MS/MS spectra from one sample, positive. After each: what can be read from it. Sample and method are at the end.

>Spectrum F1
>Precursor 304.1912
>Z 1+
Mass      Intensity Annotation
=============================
69.0344   692       C4H5O+
69.0708   184
107.0860  306
113.0601  10000     C6H9O2+ loss of C12H17NO
135.0801  131
159.0679  612
160.0754  108
162.0554  238
163.0763  176
167.1068  192
172.0763  208
174.0553  183
176.0712  368
184.0762  111
198.0911  262
255.1224  230
286.1803  5239      C18H24NO2+ loss of H2O
304.1909  6992      precursor
-> The ion is C18H26NO3+. Class: Quinolines and derivatives. (p = 0.97). Eluted at 3.3 min.

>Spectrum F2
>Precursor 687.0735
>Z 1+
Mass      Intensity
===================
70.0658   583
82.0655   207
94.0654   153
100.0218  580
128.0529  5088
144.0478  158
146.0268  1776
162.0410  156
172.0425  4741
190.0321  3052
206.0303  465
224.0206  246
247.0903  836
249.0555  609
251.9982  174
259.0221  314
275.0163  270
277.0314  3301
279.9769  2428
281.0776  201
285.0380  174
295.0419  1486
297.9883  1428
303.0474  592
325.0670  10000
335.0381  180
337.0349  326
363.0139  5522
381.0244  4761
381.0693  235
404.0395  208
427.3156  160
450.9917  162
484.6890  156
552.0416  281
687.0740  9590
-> No annotation. Eluted at 2.9 min.

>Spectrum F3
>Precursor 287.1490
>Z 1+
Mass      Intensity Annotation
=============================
50.9911   108
69.0344   180
79.0549   122
107.0860  10000     C8H11+ loss of C6H12O6
113.0602  3782      C6H9O2+ loss of C8H14O4
117.0700  790       C9H9+ loss of C5H14O6
135.0806  8403      C9H11O+ loss of C5H12O5
163.0754  7988
167.1068  7661      C10H15O2+ loss of C4H8O4
177.0906  1237      C11H13O2+ loss of C3H10O4
195.1015  3718      C11H15O3+ loss of C3H8O3
213.1123  169
223.0964  175
227.1277  4915      C12H19O4+ loss of C2H4O2
240.9101  187
255.1228  2468      C13H19O5+ loss of CH4O
-> Ion C14H23O6+, likely [M+H]+ of C14H22O6; structure open. (p = 0.96). Eluted at 3.4 min.

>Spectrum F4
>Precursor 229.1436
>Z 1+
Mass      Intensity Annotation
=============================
67.0551   326
70.0659   958
81.0704   164
86.1017   124
91.0546   134
95.0862   1117      C7H11+ loss of C5H10O4
109.1016  10000     C8H13+ loss of C4H8O4
111.0511  132
119.0860  1306      C9H11+ loss of C3H10O4
137.0962  7969      C9H13O+ loss of C3H8O3
147.0805  196
148.1222  131
165.0913  2272      C10H13O2+ loss of C2H8O2
167.9922  135
169.1223  9302      C10H17O2+ loss of C2H4O2
179.1072  597       C11H15O2+ loss of CH6O2
181.0979  271
197.1172  567       C11H17O3+ loss of CH4O
204.7878  133
-> The ion is C12H21O4+. (p = 1.00). Eluted at 3.4 min.

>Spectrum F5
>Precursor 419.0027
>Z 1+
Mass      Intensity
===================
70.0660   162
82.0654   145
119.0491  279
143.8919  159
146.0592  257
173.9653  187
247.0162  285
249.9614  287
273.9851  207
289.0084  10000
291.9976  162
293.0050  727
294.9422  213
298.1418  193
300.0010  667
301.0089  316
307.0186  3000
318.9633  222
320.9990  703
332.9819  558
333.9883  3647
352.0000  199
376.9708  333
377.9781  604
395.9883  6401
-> Unassigned. Eluted at 3.2 min.

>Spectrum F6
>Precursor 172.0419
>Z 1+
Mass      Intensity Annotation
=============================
71.0497   392       C4H7O+ loss of C3H3NOS
71.9298   72
74.0607   99        C3H8NO+ loss of C4H2OS
85.0109   57
88.0219   80
89.9402   411
94.0655   2225      C6H8N+ loss of CH2O2S
95.0734   699
97.0110   85
98.0603   470       C5H8NO+ loss of C2H2OS
99.0143   52
100.0218  688       C4H6NS+ loss of C3H4O2
101.0057  129       C4H5OS+ loss of C3H5NO
102.0550  243       C4H8NO2+ loss of C3H2S
107.8772  57
107.9505  250
110.0599  63
113.9053  52
125.9608  332
126.0370  130       C6H8NS+ loss of CH2O2
126.0912  123
127.0451  544
130.9664  459
144.0475  1801      C6H10NOS+ loss of CO
148.9767  1565
154.0858  68
172.0423  10000     precursor
-> The ion is C7H10NO2S+. (p = 0.97). Eluted at 3.2 min.

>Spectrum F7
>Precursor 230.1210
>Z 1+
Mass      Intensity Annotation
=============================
56.0502   230       C3H6N+ loss of C8H14O2S
57.0708   1971      C4H9+ loss of C7H11NO2S
58.9957   2108      C2H3S+ loss of C9H17NO2
67.0550   295       C5H7+ loss of C6H13NO2S
72.0815   4089      C4H10N+ loss of C7H10O2S
81.0710   236       C6H9+ loss of C5H11NO2S
85.0653   1338      C5H9O+ loss of C6H11NOS
86.0968   757       C5H12N+ loss of C6H8O2S
86.9904   1981      C3H3OS+ loss of C8H17NO
105.0008  1656      C3H5O2S+ loss of C8H15N
109.1012  322       C8H13+ loss of C3H7NO2S
118.0863  898       C5H12NO2+ loss of C6H8S
121.9737  253
126.1278  3625      C8H16N+ loss of C3H4O2S
132.1019  309       C6H14NO2+ loss of C5H6S
165.9623  374
184.1153  4021      C10H18NS+ loss of CH2O2
184.1331  1569      C10H18NO2+ loss of CH2S
230.1202  10000     precursor
-> The ion is C11H20NO2S+. Class: Carboxylic acids and derivatives. (p = 0.99). Eluted at 2.9 min.
Structure candidates, most likely first: CCCCCCCC1=NC(C(=O)O)CS1 as [M+H]+ (in silico) 0.14; 2-(octanoylamino)-3-sulfanylpropanoic acid, CCCCCCCC(=O)NC(CS)C(=O)O as [M+H-H2O]+ (in silico) 0.03; not listed 0.83

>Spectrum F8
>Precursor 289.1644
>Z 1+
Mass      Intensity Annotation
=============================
67.0551   291
90.9771   259
95.0862   651       C7H11+ loss of C7H14O6
109.1016  5576      C8H13+ loss of C6H12O6
119.0860  1003      C9H11+ loss of C5H14O6
123.0805  106
137.0962  6694      C9H13O+ loss of C5H12O5
147.0804  116
165.0912  3357
169.1224  10000     C10H17O2+ loss of C4H8O4
179.1068  917       C11H15O2+ loss of C3H10O4
197.1175  1781      C11H17O3+ loss of C3H8O3
215.1278  119
229.1434  3838      C12H21O4+ loss of C2H4O2
237.9086  103
257.1386  1466      C13H21O5+ loss of CH4O
-> Ion C14H25O6+, likely [M+H]+ of C14H24O6; structure open. Class: Fatty Acyls. (p = 0.99). Eluted at 3.3 min.

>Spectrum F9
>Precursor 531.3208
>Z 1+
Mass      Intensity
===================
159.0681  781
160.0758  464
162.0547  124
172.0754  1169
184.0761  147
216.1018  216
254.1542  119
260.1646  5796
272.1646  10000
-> No confident match or formula. Eluted at 3.2 min.

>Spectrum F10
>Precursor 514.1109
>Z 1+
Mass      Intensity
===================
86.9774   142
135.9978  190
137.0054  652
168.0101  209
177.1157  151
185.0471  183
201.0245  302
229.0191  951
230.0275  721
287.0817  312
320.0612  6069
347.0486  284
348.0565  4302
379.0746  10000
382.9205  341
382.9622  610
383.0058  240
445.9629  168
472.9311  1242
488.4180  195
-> Not annotated. Eluted at 2.9 min.

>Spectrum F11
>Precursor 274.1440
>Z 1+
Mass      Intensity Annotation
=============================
71.0864   216       C5H11+
99.0809   100
130.0653  113       C9H8N+ loss of C7H12O3
158.0603  366       C10H8NO+ loss of C6H12O2
159.0681  2786      C10H9NO+•
160.0756  232       C10H10NO+ loss of C6H10O2
172.0757  161       C11H10NO+ loss of C5H10O2
175.0632  99
176.0709  1631      C10H10NO2+ loss of C6H10O
186.0553  1133      C11H8NO2+ loss of C5H12O
201.0786  2242      C12H11NO2+•
214.0863  616       C13H12NO2+ loss of C3H8O
215.0944  342       C13H13NO2+•
228.1025  154       C14H14NO2+ loss of C2H6O
228.1385  678       C15H18NO+ loss of CH2O2
256.1337  289       C16H18NO2+ loss of H2O
256.1693  164
257.1411  97
274.1440  10000     precursor
-> Ion C16H20NO3+, likely [M+H]+ of C16H19NO3; structure open. (p = 0.98). Eluted at 2.7 min.
Structure candidates for C16H19NO3 [M+H]+, most likely first: CCCCCC(=O)Cc1cc(=O)c2ccccc2n1O (in silico) 0.10; not listed 0.90

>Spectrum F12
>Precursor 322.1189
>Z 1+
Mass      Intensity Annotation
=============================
108.0447  114
120.0445  5601      C7H6NO+
131.0603  141
133.0761  114
159.0553  1536      C9H7N2O+ loss of C9H9NO2
161.0708  2148      C9H9N2O+ loss of C9H7NO2
162.0546  982       C9H8NO2+ loss of C9H8N2O
175.0865  363
177.0657  1149      C9H9N2O2+ loss of C9H7NO
185.0709  542       C11H9N2O+ loss of C7H7NO2
203.0813  10000     C11H11N2O2+ loss of C7H5NO
205.0603  656
215.0811  1301
304.1075  1865
322.1180  8647      precursor
-> Ion C18H16N3O3+, likely [M+H]+ of C18H15N3O3; structure open. (p = 0.98). Eluted at 2.8 min.

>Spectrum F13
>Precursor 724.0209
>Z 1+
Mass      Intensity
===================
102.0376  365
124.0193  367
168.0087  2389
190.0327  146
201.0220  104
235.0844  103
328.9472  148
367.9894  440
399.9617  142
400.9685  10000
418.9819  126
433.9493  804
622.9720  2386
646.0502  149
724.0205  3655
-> No annotation. Eluted at 3.0 min.

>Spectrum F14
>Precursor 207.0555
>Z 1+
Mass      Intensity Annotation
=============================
75.8735   104
120.0812  541
129.0455  115
138.9028  115
166.0858  118
179.0353  249
179.0606  10000     C12H7N2+ loss of CO
190.0322  164
197.0714  1256
201.0376  105
207.0554  3716      precursor
-> Best structure, with high confidence: phenazine-1-carboxylic acid, O=C(O)c1cccc2nc3ccccc3nc12 (C13H8N2O2, [M+H-H2O]+). (p = 0.94). Eluted at 2.8 min.
Structure candidates for C13H8N2O2 [M+H-H2O]+, most likely first: phenazine-1-carboxylic acid, O=C(O)c1cccc2nc3ccccc3nc12 0.94; not listed 0.06

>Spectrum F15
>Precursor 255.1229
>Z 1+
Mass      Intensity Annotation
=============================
79.0548   429       C6H7+ loss of C7H12O5
91.0546   282
93.0703   137
105.0701  273
107.0860  10000     C8H11+ loss of C5H8O5
117.0701  1047      C9H9+ loss of C4H10O5
135.0806  7246      C9H11O+ loss of C4H8O4
139.1118  219
145.0643  128
163.0754  5146      C10H11O2+ loss of C3H8O3
167.1069  4268      C10H15O2+ loss of C3H4O3
177.0913  777       C11H13O2+ loss of C2H6O3
195.1017  1498      C11H15O3+ loss of C2H4O2
227.1280  394
-> The ion is C13H19O5+. (p = 1.00). Eluted at 3.4 min.

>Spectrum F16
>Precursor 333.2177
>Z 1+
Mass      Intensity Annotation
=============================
72.0817   588       C4H10N+
84.0814   114
103.0545  135
105.0705  1243      C8H9+
120.0813  981       C8H10N+
132.0811  505       C9H10N+
140.1436  1235      C9H18N+ loss of C10H11NO3
146.0965  114
188.1437  3069      C13H18N+ loss of C6H11NO3
234.1492  10000     C14H20NO2+ loss of C5H9NO
333.2177  1541      precursor
-> Ion C19H29N2O3+, likely [M+H]+ of C19H28N2O3; structure open. Class: Carboxylic acids and derivatives. (p = 0.80). Eluted at 2.7 min.
Structure candidates for C19H28N2O3 [M+H]+, most likely first: CC(C)CC(NC(Cc1ccccc1)C(=O)O)C(=O)N1CCCC1 (in silico) 0.15; CC(C)CC(NC(Cc1ccccc1)C(=O)N1CCCC1)C(=O)O (in silico) 0.03; not listed 0.82

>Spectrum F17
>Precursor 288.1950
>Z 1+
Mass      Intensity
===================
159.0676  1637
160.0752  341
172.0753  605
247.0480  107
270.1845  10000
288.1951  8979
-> Unknown. Eluted at 3.1 min.

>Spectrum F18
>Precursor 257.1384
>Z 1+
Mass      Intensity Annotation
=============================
67.0551   573       C5H7+ loss of C8H14O5
81.0705   131
95.0861   1118      C7H11+ loss of C6H10O5
109.1016  9136      C8H13+ loss of C5H8O5
119.0860  1306      C9H11+ loss of C4H10O5
137.0962  6890      C9H13O+ loss of C4H8O4
147.0806  320
165.0910  2299      C10H13O2+ loss of C3H8O3
169.1224  10000     C10H17O2+ loss of C3H4O3
179.1068  795       C11H15O2+ loss of C2H6O3
197.1175  822       C11H17O3+ loss of C2H4O2
229.1442  359
-> The ion is C13H21O5+. (p = 1.00). Eluted at 3.4 min.

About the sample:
Species: Pseudomonas aeruginosa
MS platform: Q Exactive Focus
Preparation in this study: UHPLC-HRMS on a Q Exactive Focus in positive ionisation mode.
Genotype: M1 mutant
Strain: PA14
Method: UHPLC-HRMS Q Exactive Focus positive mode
Data set: PA M1 PA14 dataset workshop material
Repository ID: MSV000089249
